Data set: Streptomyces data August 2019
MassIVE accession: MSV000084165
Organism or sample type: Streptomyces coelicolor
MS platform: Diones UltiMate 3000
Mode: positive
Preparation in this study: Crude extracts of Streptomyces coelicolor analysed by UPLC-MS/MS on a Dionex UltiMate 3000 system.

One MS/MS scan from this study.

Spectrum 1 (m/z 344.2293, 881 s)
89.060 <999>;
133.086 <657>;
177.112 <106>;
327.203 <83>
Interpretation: C14H30O8, seen as [M+NH4]+; assigned to heptaethylene glycol, OCCOCCOCCOCCOCCOCCOCCO. Class: Organooxygen compounds. (p = 0.96).
Chance of each structure for C14H30O8 [M+NH4]+: heptaethylene glycol, OCCOCCOCCOCCOCCOCCOCCO, p=0.96 | not listed, p=0.04
Peak formulas, by exact mass: 89.060 C4H9O2+ (piece *CCOCCO) | 133.086 C6H13O3+ (piece *CCOCCOCCO) | 327.203 C14H31O8+ loss of NH3
